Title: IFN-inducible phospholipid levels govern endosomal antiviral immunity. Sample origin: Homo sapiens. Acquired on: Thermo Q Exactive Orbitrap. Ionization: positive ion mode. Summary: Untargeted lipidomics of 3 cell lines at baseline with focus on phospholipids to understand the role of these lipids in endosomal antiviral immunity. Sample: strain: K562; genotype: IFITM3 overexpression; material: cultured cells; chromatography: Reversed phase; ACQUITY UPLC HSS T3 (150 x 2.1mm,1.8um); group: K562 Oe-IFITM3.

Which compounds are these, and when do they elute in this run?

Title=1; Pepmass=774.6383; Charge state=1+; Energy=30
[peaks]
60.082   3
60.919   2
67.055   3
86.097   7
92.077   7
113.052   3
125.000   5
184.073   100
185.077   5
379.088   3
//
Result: Level 3: PC O-36:1 | C44H88NO7P | [M+H]+. RT 589 s.
Fragment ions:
86.097 = C5H12N+
125.000 = C2H6O4P+
184.073 = C5H15NO4P+

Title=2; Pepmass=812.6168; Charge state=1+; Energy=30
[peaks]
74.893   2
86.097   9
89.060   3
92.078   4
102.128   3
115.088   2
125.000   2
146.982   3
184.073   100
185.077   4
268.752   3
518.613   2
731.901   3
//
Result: Lipid PC 38:3 (C46H86NO8P, [M+H]+); chains and positions are not fixed. (p = 0.94). RT 610 s.
Fragment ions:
86.097 = C5H12N+
184.073 = C5H15NO4P+

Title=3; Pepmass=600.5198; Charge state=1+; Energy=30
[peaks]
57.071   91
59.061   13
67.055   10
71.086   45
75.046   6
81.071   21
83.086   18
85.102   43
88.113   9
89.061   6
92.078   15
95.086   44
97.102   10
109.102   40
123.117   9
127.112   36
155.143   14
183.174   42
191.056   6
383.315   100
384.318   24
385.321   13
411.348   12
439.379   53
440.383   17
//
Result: triacylglycerol; TG 32:0; C35H66O6; [M+NH4]+. RT 628 s.
Fragment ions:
57.071 = C4H9+
67.055 = C5H7+
71.086 = C5H11+
81.071 = C6H9+
83.086 = C6H11+
85.102 = C6H13+
88.113 = C5H14N+
95.086 = C7H11+
97.102 = C7H13+
109.102 = C8H13+
123.117 = C9H15+
127.112 = C8H15O+
155.143 = C10H19O+
183.174 = C12H23O+
191.056 = C7H11O6+
411.348 = C25H47O4+
439.379 = C27H51O4+

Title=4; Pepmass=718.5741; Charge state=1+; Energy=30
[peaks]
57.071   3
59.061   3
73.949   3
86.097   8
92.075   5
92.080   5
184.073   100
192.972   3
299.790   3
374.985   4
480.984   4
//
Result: Level 3: PC O-32:1 | C40H80NO7P | [M+H]+. Sum composition; the individual chains are not resolved. RT 609 s.
Fragment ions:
86.097 = C5H12N+
184.073 = C5H15NO4P+

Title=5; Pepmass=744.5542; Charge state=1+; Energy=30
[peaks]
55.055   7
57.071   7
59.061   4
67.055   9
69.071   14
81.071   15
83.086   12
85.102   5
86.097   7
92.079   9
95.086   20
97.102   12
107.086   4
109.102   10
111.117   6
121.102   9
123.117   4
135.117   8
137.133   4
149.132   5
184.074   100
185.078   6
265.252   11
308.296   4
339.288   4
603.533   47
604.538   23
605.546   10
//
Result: Ion formula C41H79NO8P+; adduct and structure open. Class: Glycerophospholipids. (p = 0.99). RT 601 s.
Fragment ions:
55.055 = C4H7+
57.071 = C4H9+
67.055 = C5H7+
69.071 = C5H9+
81.071 = C6H9+
83.086 = C6H11+
85.102 = C6H13+
86.097 = C5H12N+
95.086 = C7H11+
97.102 = C7H13+
107.086 = C8H11+
109.102 = C8H13+
111.117 = C8H15+
121.102 = C9H13+
123.117 = C9H15+
135.117 = C10H15+
137.133 = C10H17+
149.132 = C11H17+
184.074 = C5H15NO4P+

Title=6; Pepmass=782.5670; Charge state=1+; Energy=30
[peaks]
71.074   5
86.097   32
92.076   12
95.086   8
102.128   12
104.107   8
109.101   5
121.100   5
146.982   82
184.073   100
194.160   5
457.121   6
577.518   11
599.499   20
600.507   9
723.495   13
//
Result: Ion formula C42H82NNaO8P+; adduct and structure open. Class: Glycerophospholipids. (p = 0.95). RT 594 s.
Fragment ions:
86.097 = C5H12N+
95.086 = C7H11+
102.128 = C6H16N+
104.107 = C5H14NO+
109.101 = C8H13+
146.982 = C2H5NaO4P+
577.518 = C35H70NaO4+
723.495 = C39H73NaO8P+

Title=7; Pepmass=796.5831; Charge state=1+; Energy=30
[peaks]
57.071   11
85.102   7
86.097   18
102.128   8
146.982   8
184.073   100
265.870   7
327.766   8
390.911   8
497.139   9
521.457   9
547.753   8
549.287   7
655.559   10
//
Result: Ion formula C45H83NO8P+; adduct and structure open. Class: Glycerophospholipids. (p = 1.00). RT 616 s.
Fragment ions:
57.071 = C4H9+
85.102 = C6H13+
86.097 = C5H12N+
102.128 = C6H16N+
184.073 = C5H15NO4P+

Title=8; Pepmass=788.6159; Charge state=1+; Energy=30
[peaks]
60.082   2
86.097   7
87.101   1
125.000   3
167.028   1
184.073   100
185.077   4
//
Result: Level 3: PC 36:1 | C44H86NO8P | [M+H]+. Sum composition; the individual chains are not resolved. RT 626 s.
Fragment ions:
86.097 = C5H12N+
184.073 = C5H15NO4P+

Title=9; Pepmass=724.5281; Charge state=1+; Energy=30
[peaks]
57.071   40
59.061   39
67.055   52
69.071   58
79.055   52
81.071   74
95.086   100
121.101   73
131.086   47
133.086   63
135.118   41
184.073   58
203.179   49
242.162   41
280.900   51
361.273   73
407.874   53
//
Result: Ion formula probably C41H75NO7P+. (p = 0.53). RT 596 s.
Fragment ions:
57.071 = C4H9+
67.055 = C5H7+
69.071 = C5H9+
79.055 = C6H7+
81.071 = C6H9+
95.086 = C7H11+
121.101 = C9H13+
131.086 = C10H11+
135.118 = C10H15+
184.073 = C9H12O4+•

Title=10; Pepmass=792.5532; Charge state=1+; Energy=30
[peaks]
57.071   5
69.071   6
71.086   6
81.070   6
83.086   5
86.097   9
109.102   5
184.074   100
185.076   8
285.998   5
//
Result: Ion formula C45H79NO8P+; adduct and structure open. Class: Glycerophospholipids. (p = 0.99). RT 600 s.
Fragment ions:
57.071 = C4H9+
69.071 = C5H9+
71.086 = C5H11+
81.070 = C6H9+
83.086 = C6H11+
86.097 = C5H12N+
109.102 = C8H13+
184.074 = C5H15NO4P+

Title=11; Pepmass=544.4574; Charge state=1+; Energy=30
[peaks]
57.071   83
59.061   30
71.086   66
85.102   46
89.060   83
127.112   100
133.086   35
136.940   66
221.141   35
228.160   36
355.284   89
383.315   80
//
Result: Ion formula C31H62NO6+; adduct and structure open. Class: Glycerolipids. (p = 1.00). RT 591 s.
Fragment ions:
57.071 = C4H9+
71.086 = C5H11+
85.102 = C6H13+
127.112 = C8H15O+
228.160 = C12H22NO3+

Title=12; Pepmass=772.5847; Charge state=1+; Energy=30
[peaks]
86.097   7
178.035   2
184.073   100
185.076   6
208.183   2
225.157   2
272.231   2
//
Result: Ion formula C43H83NO8P+; adduct and structure open. Class: Glycerophospholipids. (p = 1.00). RT 588 s.
Fragment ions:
86.097 = C5H12N+
184.073 = C5H15NO4P+

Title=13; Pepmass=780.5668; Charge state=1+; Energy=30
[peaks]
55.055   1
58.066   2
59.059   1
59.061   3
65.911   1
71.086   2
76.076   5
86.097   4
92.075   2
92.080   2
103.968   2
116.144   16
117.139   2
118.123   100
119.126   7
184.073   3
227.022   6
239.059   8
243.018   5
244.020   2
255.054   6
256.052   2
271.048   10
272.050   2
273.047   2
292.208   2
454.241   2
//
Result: Ion formula C43H84KNO6P+; adduct and structure open. This ion alone may not settle the call. (p = 0.94). RT 623 s.
Fragment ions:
76.076 = C3H10NO+
116.144 = C7H18N+
118.123 = C6H16NO+

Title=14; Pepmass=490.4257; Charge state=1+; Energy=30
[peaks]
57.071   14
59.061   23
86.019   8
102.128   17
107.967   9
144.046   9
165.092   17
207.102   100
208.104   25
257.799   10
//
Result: alpha-TOCHOPHERYL ACETATE, CC(=O)Oc1c(C)c(C)c2c(c1C)CCC(C)(CCCC(C)CCCC(C)CCCC(C)C)O2 or a close isomer (C31H52O3, [M+NH4]+). Class: Prenol lipids. (p = 0.90). RT 624 s.
Possible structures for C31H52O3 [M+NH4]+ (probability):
alpha-TOCHOPHERYL ACETATE, CC(=O)Oc1c(C)c(C)c2c(c1C)CCC(C)(CCCC(C)CCCC(C)CCCC(C)C)O2, p=0.26
CC(=O)Oc1c(C)c(C)c2c(c1C)CCC(C)(CCCCC(C)CCCC(C)CCC(C)C)O2, p=0.11
CCCCCCCCCCCCCCCCC1(C)CCc2c(C)c(OC(C)=O)c(C)c(C)c2O1, p=0.11
CCC(CCCC(C)CCCC(C)C)CCC1(C)CCc2c(C)c(OC(C)=O)c(C)c(C)c2O1, p=0.07
CCC(C)CCCC(C)CCCC(C)CCC1(C)CCc2c(C)c(OC(C)=O)c(C)c(C)c2O1, p=0.06
not listed, p=0.39
Fragment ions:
57.071 = C4H9+
165.092 = C10H13O2+
207.102 = C12H15O3+

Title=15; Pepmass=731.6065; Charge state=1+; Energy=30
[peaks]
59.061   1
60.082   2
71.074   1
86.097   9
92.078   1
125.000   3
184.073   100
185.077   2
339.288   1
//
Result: Level 3: SM 36:1;O2 | C41H83N2O6P | [M+H]+. Only the total of carbons and double bonds is known. RT 593 s.
Fragment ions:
86.097 = C5H12N+
184.073 = C5H15NO4P+

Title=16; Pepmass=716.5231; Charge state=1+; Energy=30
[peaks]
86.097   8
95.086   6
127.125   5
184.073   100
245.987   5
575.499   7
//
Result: Ion formula C39H75NO8P+; adduct and structure open. Class: Glycerophospholipids. (p = 0.99). RT 586 s.
Fragment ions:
86.097 = C5H12N+
95.086 = C7H11+
184.073 = C5H15NO4P+

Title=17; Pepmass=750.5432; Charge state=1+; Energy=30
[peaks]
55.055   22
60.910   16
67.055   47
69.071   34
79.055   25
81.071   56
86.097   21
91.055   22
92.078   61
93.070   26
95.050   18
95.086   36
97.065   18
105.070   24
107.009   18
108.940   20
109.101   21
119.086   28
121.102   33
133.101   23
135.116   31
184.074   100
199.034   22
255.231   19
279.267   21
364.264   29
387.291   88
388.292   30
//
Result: Ion formula probably C43H77NO7P+. Class: Glycerophospholipids. (p = 0.82). RT 596 s.
Fragment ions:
55.055 = C4H7+
67.055 = C5H7+
69.071 = C5H9+
79.055 = C6H7+
81.071 = C6H9+
86.097 = C5H12N+
91.055 = C7H7+
93.070 = C7H9+
95.050 = C6H7O+
95.086 = C7H11+
97.065 = C6H9O+
105.070 = C8H9+
109.101 = C8H13+
119.086 = C9H11+
121.102 = C9H13+
184.074 = C5H15NO4P+
364.264 = C18H39NO4P+
387.291 = C25H39O3+

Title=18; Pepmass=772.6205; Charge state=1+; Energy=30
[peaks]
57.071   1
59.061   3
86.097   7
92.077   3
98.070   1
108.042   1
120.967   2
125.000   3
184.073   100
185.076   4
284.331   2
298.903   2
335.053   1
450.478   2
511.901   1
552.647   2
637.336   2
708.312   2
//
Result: Lipid: PC O-36:2 (C44H86NO7P, [M+H]+). RT 617 s.
Fragment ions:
86.097 = C5H12N+
184.073 = C5H15NO4P+

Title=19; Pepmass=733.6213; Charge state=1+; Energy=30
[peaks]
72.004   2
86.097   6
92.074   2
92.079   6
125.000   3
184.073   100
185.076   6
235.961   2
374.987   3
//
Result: Fragments are those of a sphingomyelin. Mass fits SM 36:0;O2, C41H85N2O6P, as [M+H]+. Only the total of carbons and double bonds is known. RT 602 s.
Fragment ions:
86.097 = C5H12N+
184.073 = C5H15NO4P+

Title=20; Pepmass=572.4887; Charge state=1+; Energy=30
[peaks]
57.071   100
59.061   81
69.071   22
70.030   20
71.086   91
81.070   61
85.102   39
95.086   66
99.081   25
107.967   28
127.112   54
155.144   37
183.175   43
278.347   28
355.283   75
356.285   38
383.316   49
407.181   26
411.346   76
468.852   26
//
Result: Ion formula C33H66NO6+; adduct and structure open. Class: Glycerolipids. (p = 1.00). RT 612 s.
Fragment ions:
57.071 = C4H9+
69.071 = C5H9+
71.086 = C5H11+
81.070 = C6H9+
85.102 = C6H13+
95.086 = C7H11+
99.081 = C6H11O+
127.112 = C8H15O+
155.144 = C10H19O+
183.175 = C12H23O+
383.316 = C23H43O4+

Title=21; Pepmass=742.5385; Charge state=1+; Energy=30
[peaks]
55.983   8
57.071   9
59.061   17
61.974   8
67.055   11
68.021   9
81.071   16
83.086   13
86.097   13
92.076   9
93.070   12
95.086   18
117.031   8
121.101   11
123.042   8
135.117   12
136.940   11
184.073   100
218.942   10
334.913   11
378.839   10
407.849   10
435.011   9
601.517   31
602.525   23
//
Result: Ion formula C41H77NO8P+; adduct and structure open. Class: Glycerophospholipids. (p = 0.98). RT 587 s.
Fragment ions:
57.071 = C4H9+
67.055 = C5H7+
81.071 = C6H9+
83.086 = C6H11+
86.097 = C5H12N+
93.070 = C7H9+
95.086 = C7H11+
121.101 = C9H13+
135.117 = C10H15+
184.073 = C5H15NO4P+
